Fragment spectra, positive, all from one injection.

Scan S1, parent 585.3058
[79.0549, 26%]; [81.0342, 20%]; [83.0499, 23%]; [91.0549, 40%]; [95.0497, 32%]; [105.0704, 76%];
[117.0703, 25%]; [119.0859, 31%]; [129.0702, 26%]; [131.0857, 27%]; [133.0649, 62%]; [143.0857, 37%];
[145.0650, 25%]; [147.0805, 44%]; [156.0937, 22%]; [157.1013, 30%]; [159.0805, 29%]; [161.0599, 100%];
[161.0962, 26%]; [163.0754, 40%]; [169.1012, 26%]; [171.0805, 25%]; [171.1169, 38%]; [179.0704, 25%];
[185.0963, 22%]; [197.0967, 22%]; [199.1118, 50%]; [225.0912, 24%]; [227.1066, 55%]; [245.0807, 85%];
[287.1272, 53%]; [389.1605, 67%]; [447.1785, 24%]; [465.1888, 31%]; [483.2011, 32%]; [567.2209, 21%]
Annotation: The ion is C33H45O9+. Collision energy 27.5.
Fragment ions: m/z 483.2011 C27H31O8+ (C6H14O lost); m/z 389.1605 C21H25O7+ (C12H20O2 lost); m/z 245.0807 C14H13O4+; m/z 227.1066 C15H15O2+; m/z 225.0912 C15H13O2+; m/z 199.1118 C14H15O+; m/z 197.0967 C14H13O+; m/z 185.0963 C13H13O+; m/z 179.0704 C10H11O3+; m/z 171.1169 C13H15+; m/z 171.0805 C12H11O+; m/z 169.1012 C13H13+; m/z 163.0754 C10H11O2+; m/z 161.0962 C11H13O+; m/z 161.0599 C10H9O2+; m/z 159.0805 C11H11O+; m/z 157.1013 C12H13+; m/z 156.0937 C12H12+•; m/z 147.0805 C10H11O+; m/z 145.0650 C10H9O+; m/z 143.0857 C11H11+; m/z 133.0649 C9H9O+; m/z 131.0857 C10H11+; m/z 129.0702 C10H9+; m/z 119.0859 C9H11+; m/z 117.0703 C9H9+; m/z 105.0704 C8H9+; m/z 95.0497 C6H7O+; m/z 91.0549 C7H7+; m/z 83.0499 C5H7O+; m/z 81.0342 C5H5O+; m/z 79.0549 C6H7+

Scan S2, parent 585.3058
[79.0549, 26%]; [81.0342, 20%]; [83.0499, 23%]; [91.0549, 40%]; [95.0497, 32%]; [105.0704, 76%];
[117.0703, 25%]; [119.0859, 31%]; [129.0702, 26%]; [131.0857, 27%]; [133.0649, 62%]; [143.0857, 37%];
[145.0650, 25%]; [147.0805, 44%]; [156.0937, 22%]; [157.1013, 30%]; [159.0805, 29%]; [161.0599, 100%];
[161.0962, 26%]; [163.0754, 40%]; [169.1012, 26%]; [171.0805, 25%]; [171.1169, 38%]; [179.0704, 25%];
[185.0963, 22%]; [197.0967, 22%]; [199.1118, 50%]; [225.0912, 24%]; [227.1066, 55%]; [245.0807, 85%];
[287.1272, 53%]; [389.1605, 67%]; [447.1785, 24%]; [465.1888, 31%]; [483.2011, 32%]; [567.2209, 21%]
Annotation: The ion is C33H45O9+. Collision energy 27.5.
Fragment ions: m/z 483.2011 C27H31O8+ (C6H14O lost); m/z 389.1605 C21H25O7+ (C12H20O2 lost); m/z 245.0807 C14H13O4+; m/z 227.1066 C15H15O2+; m/z 225.0912 C15H13O2+; m/z 199.1118 C14H15O+; m/z 197.0967 C14H13O+; m/z 185.0963 C13H13O+; m/z 179.0704 C10H11O3+; m/z 171.1169 C13H15+; m/z 171.0805 C12H11O+; m/z 169.1012 C13H13+; m/z 163.0754 C10H11O2+; m/z 161.0962 C11H13O+; m/z 161.0599 C10H9O2+; m/z 159.0805 C11H11O+; m/z 157.1013 C12H13+; m/z 156.0937 C12H12+•; m/z 147.0805 C10H11O+; m/z 145.0650 C10H9O+; m/z 143.0857 C11H11+; m/z 133.0649 C9H9O+; m/z 131.0857 C10H11+; m/z 129.0702 C10H9+; m/z 119.0859 C9H11+; m/z 117.0703 C9H9+; m/z 105.0704 C8H9+; m/z 95.0497 C6H7O+; m/z 91.0549 C7H7+; m/z 83.0499 C5H7O+; m/z 81.0342 C5H5O+; m/z 79.0549 C6H7+

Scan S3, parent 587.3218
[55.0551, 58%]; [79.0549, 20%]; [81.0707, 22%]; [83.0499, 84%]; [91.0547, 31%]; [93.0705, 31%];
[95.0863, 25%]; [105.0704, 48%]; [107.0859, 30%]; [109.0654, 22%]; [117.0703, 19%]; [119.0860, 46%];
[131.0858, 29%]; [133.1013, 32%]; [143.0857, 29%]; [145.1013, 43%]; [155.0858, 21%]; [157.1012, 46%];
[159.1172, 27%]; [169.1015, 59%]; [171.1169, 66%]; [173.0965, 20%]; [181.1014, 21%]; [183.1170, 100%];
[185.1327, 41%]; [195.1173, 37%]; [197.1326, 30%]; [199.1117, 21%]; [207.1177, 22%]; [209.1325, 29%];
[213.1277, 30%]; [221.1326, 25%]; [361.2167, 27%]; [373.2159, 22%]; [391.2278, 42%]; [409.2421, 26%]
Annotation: The ion is C33H47O9+. Collision energy 27.5.
Fragment ions: m/z 391.2278 C26H31O3+ (C7H16O6 lost); m/z 361.2167 C25H29O2+; m/z 221.1326 C17H17+; m/z 213.1277 C15H17O+; m/z 209.1325 C16H17+; m/z 207.1177 C16H15+; m/z 199.1117 C14H15O+; m/z 197.1326 C15H17+; m/z 195.1173 C15H15+; m/z 185.1327 C14H17+; m/z 183.1170 C14H15+; m/z 181.1014 C14H13+; m/z 173.0965 C12H13O+; m/z 171.1169 C13H15+; m/z 169.1015 C13H13+; m/z 159.1172 C12H15+; m/z 157.1012 C12H13+; m/z 155.0858 C12H11+; m/z 145.1013 C11H13+; m/z 143.0857 C11H11+; m/z 133.1013 C10H13+; m/z 131.0858 C10H11+; m/z 119.0860 C9H11+; m/z 117.0703 C9H9+; m/z 109.0654 C7H9O+; m/z 107.0859 C8H11+; m/z 105.0704 C8H9+; m/z 95.0863 C7H11+; m/z 93.0705 C7H9+; m/z 91.0547 C7H7+; m/z 83.0499 C5H7O+; m/z 81.0707 C6H9+; m/z 79.0549 C6H7+; m/z 55.0551 C4H7+

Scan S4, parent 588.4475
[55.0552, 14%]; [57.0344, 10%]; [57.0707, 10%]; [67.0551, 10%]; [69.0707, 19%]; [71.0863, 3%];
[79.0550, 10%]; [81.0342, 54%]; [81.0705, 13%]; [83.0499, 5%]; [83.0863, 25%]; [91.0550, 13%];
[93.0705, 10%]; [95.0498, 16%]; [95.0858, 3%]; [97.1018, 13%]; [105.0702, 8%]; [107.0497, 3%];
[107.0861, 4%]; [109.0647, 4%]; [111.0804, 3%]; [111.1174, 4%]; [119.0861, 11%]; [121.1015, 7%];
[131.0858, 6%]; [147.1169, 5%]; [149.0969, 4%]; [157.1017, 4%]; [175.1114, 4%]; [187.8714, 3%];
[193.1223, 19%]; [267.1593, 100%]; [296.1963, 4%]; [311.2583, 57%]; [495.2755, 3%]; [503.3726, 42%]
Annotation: C32H62NO8+; most likely C32H58O8 as [M+NH4]+. No structure assigned. Collision energy 27.5.
Fragment ions: m/z 311.2583 C19H35O3+; m/z 267.1593 C15H23O4+; m/z 193.1223 C12H17O2+; m/z 175.1114 C12H15O+; m/z 157.1017 C12H13+; m/z 149.0969 C10H13O+; m/z 147.1169 C11H15+; m/z 131.0858 C10H11+; m/z 121.1015 C9H13+; m/z 119.0861 C9H11+; m/z 107.0861 C8H11+; m/z 105.0702 C8H9+; m/z 97.1018 C7H13+; m/z 95.0498 C6H7O+; m/z 93.0705 C7H9+; m/z 91.0550 C7H7+; m/z 83.0863 C6H11+; m/z 83.0499 C5H7O+; m/z 81.0705 C6H9+; m/z 81.0342 C5H5O+; m/z 79.0550 C6H7+; m/z 69.0707 C5H9+; m/z 67.0551 C5H7+; m/z 57.0707 C4H9+; m/z 57.0344 C3H5O+; m/z 55.0552 C4H7+

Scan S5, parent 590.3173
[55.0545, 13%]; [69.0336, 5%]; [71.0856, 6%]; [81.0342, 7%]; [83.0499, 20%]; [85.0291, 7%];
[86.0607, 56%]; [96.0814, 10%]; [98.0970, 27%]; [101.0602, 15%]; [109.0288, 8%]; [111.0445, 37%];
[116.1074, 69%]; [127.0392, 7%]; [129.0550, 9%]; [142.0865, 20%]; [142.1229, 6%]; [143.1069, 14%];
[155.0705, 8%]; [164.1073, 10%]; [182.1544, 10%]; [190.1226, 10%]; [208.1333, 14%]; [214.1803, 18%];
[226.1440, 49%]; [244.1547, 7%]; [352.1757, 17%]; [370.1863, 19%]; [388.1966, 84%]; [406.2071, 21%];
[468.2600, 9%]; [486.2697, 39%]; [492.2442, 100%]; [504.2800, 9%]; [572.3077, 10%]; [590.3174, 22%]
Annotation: Tentative composition C28H48NO12+. Collision energy 27.5.
Fragment ions: m/z 590.3174 C28H48NO12+ precursor; m/z 572.3077 C28H46NO11+ (H2O lost); m/z 504.2800 C24H42NO10+ (C4H6O2 lost); m/z 492.2442 C22H38NO11+ (C6H10O lost); m/z 486.2697 C24H40NO9+ (C4H8O3 lost); m/z 468.2600 C24H38NO8+ (C4H10O4 lost); m/z 406.2071 C18H32NO9+ (C10H16O3 lost); m/z 388.1966 C18H30NO8+; m/z 370.1863 C18H28NO7+; m/z 352.1757 C18H26NO6+; m/z 244.1547 C12H22NO4+; m/z 226.1440 C12H20NO3+; m/z 214.1803 C12H24NO2+; m/z 208.1333 C12H18NO2+; m/z 190.1226 C12H16NO+; m/z 182.1544 C11H20NO+; m/z 164.1073 C10H14NO+; m/z 155.0705 C8H11O3+; m/z 143.1069 C8H15O2+; m/z 142.1229 C8H16NO+; m/z 142.0865 C7H12NO2+; m/z 129.0550 C6H9O3+; m/z 127.0392 C6H7O3+; m/z 116.1074 C6H14NO+; m/z 111.0445 C6H7O2+; m/z 109.0288 C6H5O2+; m/z 101.0602 C5H9O2+; m/z 98.0970 C6H12N+; m/z 96.0814 C6H10N+; m/z 86.0607 C4H8NO+; m/z 85.0291 C4H5O2+; m/z 83.0499 C5H7O+; m/z 81.0342 C5H5O+; m/z 71.0856 C5H11+; m/z 69.0336 C4H5O+; m/z 55.0545 C4H7+

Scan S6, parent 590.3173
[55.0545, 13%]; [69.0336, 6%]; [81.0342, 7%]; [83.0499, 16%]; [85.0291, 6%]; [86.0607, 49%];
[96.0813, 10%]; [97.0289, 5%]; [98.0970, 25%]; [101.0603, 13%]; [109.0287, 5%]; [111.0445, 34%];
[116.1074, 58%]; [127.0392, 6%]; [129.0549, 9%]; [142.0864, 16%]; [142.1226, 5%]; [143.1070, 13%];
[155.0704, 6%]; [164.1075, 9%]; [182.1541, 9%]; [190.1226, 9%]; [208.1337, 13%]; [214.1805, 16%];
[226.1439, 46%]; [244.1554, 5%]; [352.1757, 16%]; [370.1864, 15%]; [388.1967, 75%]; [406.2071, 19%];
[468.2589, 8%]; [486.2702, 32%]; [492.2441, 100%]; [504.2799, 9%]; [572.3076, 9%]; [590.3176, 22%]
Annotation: Tentative composition C28H48NO12+. Collision energy 27.5.
Fragment ions: m/z 590.3176 C28H48NO12+ precursor; m/z 572.3076 C28H46NO11+ (H2O lost); m/z 492.2441 C22H38NO11+ (C6H10O lost); m/z 486.2702 C24H40NO9+ (C4H8O3 lost); m/z 468.2589 C24H38NO8+ (C4H10O4 lost); m/z 406.2071 C18H32NO9+ (C10H16O3 lost); m/z 388.1967 C18H30NO8+; m/z 370.1864 C18H28NO7+; m/z 352.1757 C18H26NO6+; m/z 244.1554 C12H22NO4+; m/z 226.1439 C12H20NO3+; m/z 214.1805 C12H24NO2+; m/z 208.1337 C12H18NO2+; m/z 190.1226 C12H16NO+; m/z 182.1541 C11H20NO+; m/z 164.1075 C10H14NO+; m/z 155.0704 C8H11O3+; m/z 143.1070 C8H15O2+; m/z 142.1226 C8H16NO+; m/z 142.0864 C7H12NO2+; m/z 129.0549 C6H9O3+; m/z 127.0392 C6H7O3+; m/z 116.1074 C6H14NO+; m/z 111.0445 C6H7O2+; m/z 109.0287 C6H5O2+; m/z 101.0603 C5H9O2+; m/z 98.0970 C6H12N+; m/z 97.0289 C5H5O2+; m/z 96.0813 C6H10N+; m/z 86.0607 C4H8NO+; m/z 85.0291 C4H5O2+; m/z 83.0499 C5H7O+; m/z 81.0342 C5H5O+; m/z 69.0336 C4H5O+; m/z 55.0545 C4H7+

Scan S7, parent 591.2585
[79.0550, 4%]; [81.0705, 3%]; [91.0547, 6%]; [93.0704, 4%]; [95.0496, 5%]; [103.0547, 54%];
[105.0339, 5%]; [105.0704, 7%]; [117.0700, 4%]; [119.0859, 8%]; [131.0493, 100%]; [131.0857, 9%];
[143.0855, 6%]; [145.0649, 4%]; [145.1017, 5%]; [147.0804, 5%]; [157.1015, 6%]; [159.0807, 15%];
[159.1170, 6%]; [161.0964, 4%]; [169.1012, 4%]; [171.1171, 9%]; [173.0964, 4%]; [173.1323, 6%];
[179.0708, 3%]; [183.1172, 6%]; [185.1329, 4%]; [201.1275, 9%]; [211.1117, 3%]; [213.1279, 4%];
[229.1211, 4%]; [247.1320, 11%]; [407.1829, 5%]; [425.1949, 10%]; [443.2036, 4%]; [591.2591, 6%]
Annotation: The ion is C34H39O9+. Collision energy 27.5.
Fragment ions: m/z 591.2591 C34H39O9+ precursor; m/z 213.1279 C15H17O+; m/z 201.1275 C14H17O+; m/z 183.1172 C14H15+; m/z 173.1323 C13H17+; m/z 173.0964 C12H13O+; m/z 171.1171 C13H15+; m/z 169.1012 C13H13+; m/z 161.0964 C11H13O+; m/z 159.1170 C12H15+; m/z 159.0807 C11H11O+; m/z 157.1015 C12H13+; m/z 147.0804 C10H11O+; m/z 145.1017 C11H13+; m/z 143.0855 C11H11+; m/z 131.0857 C10H11+; m/z 131.0493 C9H7O+; m/z 119.0859 C9H11+; m/z 117.0700 C9H9+; m/z 105.0704 C8H9+; m/z 105.0339 C7H5O+; m/z 103.0547 C8H7+; m/z 95.0496 C6H7O+; m/z 93.0704 C7H9+; m/z 91.0547 C7H7+; m/z 79.0550 C6H7+

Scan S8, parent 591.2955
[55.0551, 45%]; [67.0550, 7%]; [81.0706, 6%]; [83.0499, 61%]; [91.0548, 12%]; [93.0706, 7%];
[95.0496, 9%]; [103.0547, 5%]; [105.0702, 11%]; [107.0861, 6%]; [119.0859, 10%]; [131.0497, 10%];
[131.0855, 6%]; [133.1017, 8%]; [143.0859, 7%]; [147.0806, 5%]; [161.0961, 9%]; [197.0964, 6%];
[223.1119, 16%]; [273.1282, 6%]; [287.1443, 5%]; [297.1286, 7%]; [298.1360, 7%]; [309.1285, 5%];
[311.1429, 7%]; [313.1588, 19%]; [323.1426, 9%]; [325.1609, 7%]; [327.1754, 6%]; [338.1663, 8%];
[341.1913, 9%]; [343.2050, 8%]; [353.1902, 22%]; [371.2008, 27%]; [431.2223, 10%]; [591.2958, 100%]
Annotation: The ion is C35H43O8+. Collision energy 27.5.
Fragment ions: m/z 591.2958 C35H43O8+ precursor; m/z 431.2223 C28H31O4+ (C7H12O4 lost); m/z 371.2008 C26H27O2+; m/z 353.1902 C26H25O+; m/z 341.1913 C25H25O+; m/z 338.1663 C25H22O+•; m/z 327.1754 C24H23O+; m/z 313.1588 C23H21O+; m/z 311.1429 C23H19O+; m/z 309.1285 C23H17O+; m/z 298.1360 C22H18O+•; m/z 297.1286 C22H17O+; m/z 287.1443 C21H19O+; m/z 273.1282 C20H17O+; m/z 223.1119 C16H15O+; m/z 197.0964 C14H13O+; m/z 161.0961 C11H13O+; m/z 147.0806 C10H11O+; m/z 143.0859 C11H11+; m/z 133.1017 C10H13+; m/z 131.0855 C10H11+; m/z 131.0497 C9H7O+; m/z 119.0859 C9H11+; m/z 107.0861 C8H11+; m/z 105.0702 C8H9+; m/z 103.0547 C8H7+; m/z 95.0496 C6H7O+; m/z 93.0706 C7H9+; m/z 91.0548 C7H7+; m/z 83.0499 C5H7O+; m/z 81.0706 C6H9+; m/z 67.0550 C5H7+; m/z 55.0551 C4H7+

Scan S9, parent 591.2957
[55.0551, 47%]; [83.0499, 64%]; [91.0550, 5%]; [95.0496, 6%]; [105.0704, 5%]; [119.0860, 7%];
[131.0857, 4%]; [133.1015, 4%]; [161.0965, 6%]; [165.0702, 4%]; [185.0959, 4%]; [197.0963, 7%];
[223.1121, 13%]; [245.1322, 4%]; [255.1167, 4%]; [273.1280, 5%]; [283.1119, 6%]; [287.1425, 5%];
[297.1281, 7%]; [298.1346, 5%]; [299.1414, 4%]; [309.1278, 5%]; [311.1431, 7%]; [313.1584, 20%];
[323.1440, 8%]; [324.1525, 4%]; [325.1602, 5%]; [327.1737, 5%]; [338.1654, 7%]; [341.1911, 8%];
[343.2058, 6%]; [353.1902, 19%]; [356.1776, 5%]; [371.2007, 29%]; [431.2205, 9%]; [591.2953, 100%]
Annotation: The ion is C35H43O8+. Collision energy 27.5.
Fragment ions: m/z 591.2953 C35H43O8+ precursor; m/z 371.2007 C26H27O2+; m/z 353.1902 C26H25O+; m/z 343.2058 C25H27O+; m/z 341.1911 C25H25O+; m/z 325.1602 C24H21O+; m/z 323.1440 C24H19O+; m/z 311.1431 C23H19O+; m/z 309.1278 C23H17O+; m/z 297.1281 C22H17O+; m/z 283.1119 C21H15O+; m/z 273.1280 C20H17O+; m/z 255.1167 C20H15+; m/z 245.1322 C19H17+; m/z 223.1121 C16H15O+; m/z 197.0963 C14H13O+; m/z 185.0959 C13H13O+; m/z 165.0702 C13H9+; m/z 161.0965 C11H13O+; m/z 133.1015 C10H13+; m/z 131.0857 C10H11+; m/z 119.0860 C9H11+; m/z 105.0704 C8H9+; m/z 95.0496 C6H7O+; m/z 91.0550 C7H7+; m/z 83.0499 C5H7O+; m/z 55.0551 C4H7+

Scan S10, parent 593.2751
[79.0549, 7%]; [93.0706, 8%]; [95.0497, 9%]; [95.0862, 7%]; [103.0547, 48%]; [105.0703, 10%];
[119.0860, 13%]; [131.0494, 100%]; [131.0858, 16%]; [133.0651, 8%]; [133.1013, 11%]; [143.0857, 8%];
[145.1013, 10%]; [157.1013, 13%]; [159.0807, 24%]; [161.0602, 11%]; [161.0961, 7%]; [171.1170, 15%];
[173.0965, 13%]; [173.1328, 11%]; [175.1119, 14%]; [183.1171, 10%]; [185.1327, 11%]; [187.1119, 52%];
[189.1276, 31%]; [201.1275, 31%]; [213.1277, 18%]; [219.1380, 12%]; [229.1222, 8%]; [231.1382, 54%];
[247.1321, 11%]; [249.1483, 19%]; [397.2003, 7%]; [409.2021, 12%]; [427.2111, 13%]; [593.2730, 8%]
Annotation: The ion is C34H41O9+. Collision energy 27.5.
Fragment ions: m/z 593.2730 C34H41O9+ precursor; m/z 409.2021 C25H29O5+ (C9H12O4 lost); m/z 249.1483 C15H21O3+; m/z 231.1382 C15H19O2+; m/z 229.1222 C15H17O2+; m/z 219.1380 C14H19O2+; m/z 213.1277 C15H17O+; m/z 201.1275 C14H17O+; m/z 189.1276 C13H17O+; m/z 187.1119 C13H15O+; m/z 185.1327 C14H17+; m/z 183.1171 C14H15+; m/z 175.1119 C12H15O+; m/z 173.1328 C13H17+; m/z 173.0965 C12H13O+; m/z 171.1170 C13H15+; m/z 161.0961 C11H13O+; m/z 161.0602 C10H9O2+; m/z 159.0807 C11H11O+; m/z 157.1013 C12H13+; m/z 145.1013 C11H13+; m/z 143.0857 C11H11+; m/z 133.1013 C10H13+; m/z 133.0651 C9H9O+; m/z 131.0858 C10H11+; m/z 131.0494 C9H7O+; m/z 119.0860 C9H11+; m/z 105.0703 C8H9+; m/z 103.0547 C8H7+; m/z 95.0862 C7H11+; m/z 95.0497 C6H7O+; m/z 93.0706 C7H9+; m/z 79.0549 C6H7+

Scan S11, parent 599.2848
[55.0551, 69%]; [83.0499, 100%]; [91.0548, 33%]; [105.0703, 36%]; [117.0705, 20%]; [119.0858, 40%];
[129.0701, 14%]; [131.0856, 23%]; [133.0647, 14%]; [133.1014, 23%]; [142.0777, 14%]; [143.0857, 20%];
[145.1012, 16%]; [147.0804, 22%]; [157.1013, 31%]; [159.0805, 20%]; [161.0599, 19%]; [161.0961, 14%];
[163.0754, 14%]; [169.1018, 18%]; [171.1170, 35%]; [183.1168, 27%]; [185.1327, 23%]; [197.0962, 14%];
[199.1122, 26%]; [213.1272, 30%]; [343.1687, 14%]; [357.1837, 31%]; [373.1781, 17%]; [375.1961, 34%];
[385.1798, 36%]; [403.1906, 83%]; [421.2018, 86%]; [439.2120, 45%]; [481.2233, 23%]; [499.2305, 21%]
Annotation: The ion is C33H43O10+. Collision energy 27.5.
Fragment ions: m/z 481.2233 C28H33O7+ (C5H10O3 lost); m/z 439.2120 C26H31O6+ (C7H12O4 lost); m/z 421.2018 C26H29O5+ (C7H14O5 lost); m/z 403.1906 C26H27O4+ (C7H16O6 lost); m/z 375.1961 C25H27O3+; m/z 213.1272 C15H17O+; m/z 199.1122 C14H15O+; m/z 197.0962 C14H13O+; m/z 185.1327 C14H17+; m/z 183.1168 C14H15+; m/z 171.1170 C13H15+; m/z 169.1018 C13H13+; m/z 163.0754 C10H11O2+; m/z 161.0961 C11H13O+; m/z 161.0599 C10H9O2+; m/z 159.0805 C11H11O+; m/z 157.1013 C12H13+; m/z 147.0804 C10H11O+; m/z 145.1012 C11H13+; m/z 143.0857 C11H11+; m/z 142.0777 C11H10+•; m/z 133.1014 C10H13+; m/z 133.0647 C9H9O+; m/z 131.0856 C10H11+; m/z 129.0701 C10H9+; m/z 119.0858 C9H11+; m/z 117.0705 C9H9+; m/z 105.0703 C8H9+; m/z 91.0548 C7H7+; m/z 83.0499 C5H7O+; m/z 55.0551 C4H7+

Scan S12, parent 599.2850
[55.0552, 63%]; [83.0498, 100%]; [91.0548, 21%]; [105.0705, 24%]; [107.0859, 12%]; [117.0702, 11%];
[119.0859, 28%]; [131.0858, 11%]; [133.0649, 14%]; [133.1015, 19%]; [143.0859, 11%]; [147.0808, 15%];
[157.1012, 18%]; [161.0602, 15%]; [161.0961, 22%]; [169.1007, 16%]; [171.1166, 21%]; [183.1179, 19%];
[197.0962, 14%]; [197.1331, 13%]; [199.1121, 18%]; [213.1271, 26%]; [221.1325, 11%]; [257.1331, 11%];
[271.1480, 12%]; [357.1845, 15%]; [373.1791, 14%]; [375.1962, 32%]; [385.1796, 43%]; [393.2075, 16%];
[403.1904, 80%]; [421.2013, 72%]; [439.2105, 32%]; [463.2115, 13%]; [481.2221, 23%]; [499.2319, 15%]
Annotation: The ion is C33H43O10+. Collision energy 27.5.
Fragment ions: m/z 481.2221 C28H33O7+ (C5H10O3 lost); m/z 463.2115 C28H31O6+ (C5H12O4 lost); m/z 421.2013 C26H29O5+ (C7H14O5 lost); m/z 403.1904 C26H27O4+ (C7H16O6 lost); m/z 393.2075 C25H29O4+; m/z 375.1962 C25H27O3+; m/z 271.1480 C21H19+; m/z 257.1331 C20H17+; m/z 221.1325 C17H17+; m/z 213.1271 C15H17O+; m/z 199.1121 C14H15O+; m/z 197.1331 C15H17+; m/z 197.0962 C14H13O+; m/z 183.1179 C14H15+; m/z 171.1166 C13H15+; m/z 169.1007 C13H13+; m/z 161.0961 C11H13O+; m/z 161.0602 C10H9O2+; m/z 157.1012 C12H13+; m/z 147.0808 C10H11O+; m/z 143.0859 C11H11+; m/z 133.1015 C10H13+; m/z 133.0649 C9H9O+; m/z 131.0858 C10H11+; m/z 119.0859 C9H11+; m/z 117.0702 C9H9+; m/z 107.0859 C8H11+; m/z 105.0705 C8H9+; m/z 91.0548 C7H7+; m/z 83.0498 C5H7O+; m/z 55.0552 C4H7+

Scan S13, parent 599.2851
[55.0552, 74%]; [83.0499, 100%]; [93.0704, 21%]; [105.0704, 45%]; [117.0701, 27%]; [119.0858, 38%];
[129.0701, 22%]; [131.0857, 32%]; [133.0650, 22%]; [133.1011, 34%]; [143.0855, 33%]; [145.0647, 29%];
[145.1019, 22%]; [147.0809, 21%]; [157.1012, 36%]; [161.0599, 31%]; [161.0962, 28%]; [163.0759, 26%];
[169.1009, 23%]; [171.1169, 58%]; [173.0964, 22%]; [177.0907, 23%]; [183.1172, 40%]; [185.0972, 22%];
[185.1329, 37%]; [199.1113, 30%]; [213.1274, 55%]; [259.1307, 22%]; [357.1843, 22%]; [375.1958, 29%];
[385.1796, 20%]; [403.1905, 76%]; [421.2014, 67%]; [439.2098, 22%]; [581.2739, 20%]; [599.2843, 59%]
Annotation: The ion is C33H43O10+. Collision energy 27.5.
Fragment ions: m/z 599.2843 C33H43O10+ precursor; m/z 421.2014 C26H29O5+ (C7H14O5 lost); m/z 403.1905 C26H27O4+ (C7H16O6 lost); m/z 375.1958 C25H27O3+; m/z 213.1274 C15H17O+; m/z 185.1329 C14H17+; m/z 185.0972 C13H13O+; m/z 183.1172 C14H15+; m/z 177.0907 C11H13O2+; m/z 173.0964 C12H13O+; m/z 171.1169 C13H15+; m/z 169.1009 C13H13+; m/z 163.0759 C10H11O2+; m/z 161.0962 C11H13O+; m/z 161.0599 C10H9O2+; m/z 157.1012 C12H13+; m/z 147.0809 C10H11O+; m/z 145.1019 C11H13+; m/z 145.0647 C10H9O+; m/z 143.0855 C11H11+; m/z 133.1011 C10H13+; m/z 133.0650 C9H9O+; m/z 131.0857 C10H11+; m/z 129.0701 C10H9+; m/z 119.0858 C9H11+; m/z 117.0701 C9H9+; m/z 105.0704 C8H9+; m/z 93.0704 C7H9+; m/z 83.0499 C5H7O+; m/z 55.0552 C4H7+

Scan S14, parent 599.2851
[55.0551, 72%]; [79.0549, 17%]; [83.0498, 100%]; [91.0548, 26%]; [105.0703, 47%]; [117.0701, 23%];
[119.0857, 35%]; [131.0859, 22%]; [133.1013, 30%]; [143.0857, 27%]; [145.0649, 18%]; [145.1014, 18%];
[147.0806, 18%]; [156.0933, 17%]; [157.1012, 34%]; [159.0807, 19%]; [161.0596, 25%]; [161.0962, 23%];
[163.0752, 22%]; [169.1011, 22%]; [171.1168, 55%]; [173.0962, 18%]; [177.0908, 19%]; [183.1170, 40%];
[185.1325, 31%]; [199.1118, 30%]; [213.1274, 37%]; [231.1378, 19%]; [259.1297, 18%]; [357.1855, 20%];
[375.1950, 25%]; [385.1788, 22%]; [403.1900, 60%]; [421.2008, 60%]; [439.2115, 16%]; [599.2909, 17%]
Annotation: The ion is C33H43O10+. Collision energy 27.5.
Fragment ions: m/z 599.2909 C33H43O10+ precursor; m/z 439.2115 C26H31O6+ (C7H12O4 lost); m/z 421.2008 C26H29O5+ (C7H14O5 lost); m/z 357.1855 C25H25O2+; m/z 231.1378 C15H19O2+; m/z 213.1274 C15H17O+; m/z 199.1118 C14H15O+; m/z 185.1325 C14H17+; m/z 183.1170 C14H15+; m/z 177.0908 C11H13O2+; m/z 173.0962 C12H13O+; m/z 171.1168 C13H15+; m/z 169.1011 C13H13+; m/z 163.0752 C10H11O2+; m/z 161.0962 C11H13O+; m/z 161.0596 C10H9O2+; m/z 159.0807 C11H11O+; m/z 157.1012 C12H13+; m/z 156.0933 C12H12+•; m/z 147.0806 C10H11O+; m/z 145.1014 C11H13+; m/z 145.0649 C10H9O+; m/z 143.0857 C11H11+; m/z 133.1013 C10H13+; m/z 131.0859 C10H11+; m/z 119.0857 C9H11+; m/z 117.0701 C9H9+; m/z 105.0703 C8H9+; m/z 91.0548 C7H7+; m/z 83.0498 C5H7O+; m/z 79.0549 C6H7+; m/z 55.0551 C4H7+

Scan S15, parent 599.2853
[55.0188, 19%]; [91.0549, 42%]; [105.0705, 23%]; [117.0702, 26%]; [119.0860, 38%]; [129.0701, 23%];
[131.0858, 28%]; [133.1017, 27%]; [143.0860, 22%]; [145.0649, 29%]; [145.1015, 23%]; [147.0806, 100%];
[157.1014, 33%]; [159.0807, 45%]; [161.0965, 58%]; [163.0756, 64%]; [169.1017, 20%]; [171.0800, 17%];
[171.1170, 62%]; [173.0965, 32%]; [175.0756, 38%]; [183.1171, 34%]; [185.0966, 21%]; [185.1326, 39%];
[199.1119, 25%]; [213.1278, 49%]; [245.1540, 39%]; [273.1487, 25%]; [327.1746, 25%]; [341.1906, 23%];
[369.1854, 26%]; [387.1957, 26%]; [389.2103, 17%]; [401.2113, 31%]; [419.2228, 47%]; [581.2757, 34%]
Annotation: C33H43O10+; most likely C33H42O10 as [M+H]+. No structure assigned. Collision energy 27.5.
Fragment ions: m/z 581.2757 C33H41O9+ (H2O lost); m/z 419.2228 C27H31O4+ (C6H12O6 lost); m/z 401.2113 C27H29O3+ (C6H14O7 lost); m/z 387.1957 C26H27O3+; m/z 341.1906 C25H25O+; m/z 327.1746 C24H23O+; m/z 273.1487 C17H21O3+; m/z 245.1540 C16H21O2+; m/z 213.1278 C15H17O+; m/z 199.1119 C14H15O+; m/z 185.1326 C14H17+; m/z 185.0966 C13H13O+; m/z 183.1171 C14H15+; m/z 175.0756 C11H11O2+; m/z 173.0965 C12H13O+; m/z 171.1170 C13H15+; m/z 171.0800 C12H11O+; m/z 169.1017 C13H13+; m/z 163.0756 C10H11O2+; m/z 161.0965 C11H13O+; m/z 159.0807 C11H11O+; m/z 157.1014 C12H13+; m/z 147.0806 C10H11O+; m/z 145.1015 C11H13+; m/z 145.0649 C10H9O+; m/z 143.0860 C11H11+; m/z 133.1017 C10H13+; m/z 131.0858 C10H11+; m/z 129.0701 C10H9+; m/z 119.0860 C9H11+; m/z 117.0702 C9H9+; m/z 105.0705 C8H9+; m/z 91.0549 C7H7+; m/z 55.0188 C3H3O+

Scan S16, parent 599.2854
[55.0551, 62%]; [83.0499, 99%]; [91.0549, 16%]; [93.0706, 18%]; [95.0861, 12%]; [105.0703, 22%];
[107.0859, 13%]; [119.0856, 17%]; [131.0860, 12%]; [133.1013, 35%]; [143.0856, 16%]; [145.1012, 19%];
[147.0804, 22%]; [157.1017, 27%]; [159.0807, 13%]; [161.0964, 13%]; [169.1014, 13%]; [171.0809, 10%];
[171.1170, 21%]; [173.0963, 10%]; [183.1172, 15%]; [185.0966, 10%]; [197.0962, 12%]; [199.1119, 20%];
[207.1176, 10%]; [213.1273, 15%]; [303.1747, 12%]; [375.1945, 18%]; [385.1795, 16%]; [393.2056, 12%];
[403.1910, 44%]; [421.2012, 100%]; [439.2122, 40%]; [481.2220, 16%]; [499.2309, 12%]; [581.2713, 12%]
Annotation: The ion is C33H43O10+. Collision energy 27.5.
Fragment ions: m/z 481.2220 C28H33O7+ (C5H10O3 lost); m/z 439.2122 C26H31O6+ (C7H12O4 lost); m/z 421.2012 C26H29O5+ (C7H14O5 lost); m/z 403.1910 C26H27O4+ (C7H16O6 lost); m/z 303.1747 C22H23O+; m/z 213.1273 C15H17O+; m/z 207.1176 C16H15+; m/z 199.1119 C14H15O+; m/z 197.0962 C14H13O+; m/z 185.0966 C13H13O+; m/z 183.1172 C14H15+; m/z 173.0963 C12H13O+; m/z 171.1170 C13H15+; m/z 171.0809 C12H11O+; m/z 169.1014 C13H13+; m/z 161.0964 C11H13O+; m/z 159.0807 C11H11O+; m/z 157.1017 C12H13+; m/z 147.0804 C10H11O+; m/z 145.1012 C11H13+; m/z 143.0856 C11H11+; m/z 133.1013 C10H13+; m/z 131.0860 C10H11+; m/z 119.0856 C9H11+; m/z 107.0859 C8H11+; m/z 105.0703 C8H9+; m/z 95.0861 C7H11+; m/z 93.0706 C7H9+; m/z 91.0549 C7H7+; m/z 83.0499 C5H7O+; m/z 55.0551 C4H7+

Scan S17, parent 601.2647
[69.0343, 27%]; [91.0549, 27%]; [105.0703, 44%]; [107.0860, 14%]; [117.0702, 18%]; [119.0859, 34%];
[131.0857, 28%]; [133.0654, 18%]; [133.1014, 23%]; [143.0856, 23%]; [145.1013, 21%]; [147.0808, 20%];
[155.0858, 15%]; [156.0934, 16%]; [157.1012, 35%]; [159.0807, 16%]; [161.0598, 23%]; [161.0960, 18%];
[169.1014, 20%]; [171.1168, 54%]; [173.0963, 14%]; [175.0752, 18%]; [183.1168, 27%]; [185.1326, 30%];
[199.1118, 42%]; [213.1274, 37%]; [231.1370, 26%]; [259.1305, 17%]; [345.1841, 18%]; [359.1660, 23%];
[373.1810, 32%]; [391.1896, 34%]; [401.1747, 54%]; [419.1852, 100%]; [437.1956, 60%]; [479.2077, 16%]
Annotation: The ion is C32H41O11+. Collision energy 27.5.
Fragment ions: m/z 479.2077 C28H31O7+ (C4H10O4 lost); m/z 437.1956 C26H29O6+ (C6H12O5 lost); m/z 419.1852 C26H27O5+ (C6H14O6 lost); m/z 373.1810 C25H25O3+; m/z 359.1660 C24H23O3+; m/z 213.1274 C15H17O+; m/z 199.1118 C14H15O+; m/z 185.1326 C14H17+; m/z 183.1168 C14H15+; m/z 175.0752 C11H11O2+; m/z 173.0963 C12H13O+; m/z 171.1168 C13H15+; m/z 169.1014 C13H13+; m/z 161.0960 C11H13O+; m/z 161.0598 C10H9O2+; m/z 159.0807 C11H11O+; m/z 157.1012 C12H13+; m/z 156.0934 C12H12+•; m/z 155.0858 C12H11+; m/z 147.0808 C10H11O+; m/z 145.1013 C11H13+; m/z 143.0856 C11H11+; m/z 133.1014 C10H13+; m/z 133.0654 C9H9O+; m/z 131.0857 C10H11+; m/z 119.0859 C9H11+; m/z 117.0702 C9H9+; m/z 107.0860 C8H11+; m/z 105.0703 C8H9+; m/z 91.0549 C7H7+; m/z 69.0343 C4H5O+

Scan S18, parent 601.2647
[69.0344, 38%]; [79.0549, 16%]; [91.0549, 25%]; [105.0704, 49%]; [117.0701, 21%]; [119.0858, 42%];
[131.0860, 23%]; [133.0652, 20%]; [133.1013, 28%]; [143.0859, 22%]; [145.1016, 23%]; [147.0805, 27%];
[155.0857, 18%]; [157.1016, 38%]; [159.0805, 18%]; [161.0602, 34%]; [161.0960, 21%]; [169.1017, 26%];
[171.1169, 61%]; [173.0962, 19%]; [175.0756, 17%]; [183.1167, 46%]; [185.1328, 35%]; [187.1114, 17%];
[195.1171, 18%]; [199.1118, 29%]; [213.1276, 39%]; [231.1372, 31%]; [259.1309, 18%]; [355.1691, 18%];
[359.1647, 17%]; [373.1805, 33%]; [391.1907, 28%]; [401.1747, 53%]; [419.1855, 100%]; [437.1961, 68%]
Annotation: The ion is C32H41O11+. Collision energy 27.5.
Fragment ions: m/z 437.1961 C26H29O6+ (C6H12O5 lost); m/z 419.1855 C26H27O5+ (C6H14O6 lost); m/z 391.1907 C25H27O4+; m/z 373.1805 C25H25O3+; m/z 359.1647 C24H23O3+; m/z 213.1276 C15H17O+; m/z 199.1118 C14H15O+; m/z 195.1171 C15H15+; m/z 187.1114 C13H15O+; m/z 185.1328 C14H17+; m/z 183.1167 C14H15+; m/z 175.0756 C11H11O2+; m/z 173.0962 C12H13O+; m/z 171.1169 C13H15+; m/z 169.1017 C13H13+; m/z 161.0960 C11H13O+; m/z 161.0602 C10H9O2+; m/z 159.0805 C11H11O+; m/z 157.1016 C12H13+; m/z 155.0857 C12H11+; m/z 147.0805 C10H11O+; m/z 145.1016 C11H13+; m/z 143.0859 C11H11+; m/z 133.1013 C10H13+; m/z 133.0652 C9H9O+; m/z 131.0860 C10H11+; m/z 119.0858 C9H11+; m/z 117.0701 C9H9+; m/z 105.0704 C8H9+; m/z 91.0549 C7H7+; m/z 79.0549 C6H7+; m/z 69.0344 C4H5O+

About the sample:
Species named by the depositors: Melia azedarach
Acquired on: Q Exactive
Dataset: Reference metabolome of Melia azedarach, several tissues, redundant spectra removed
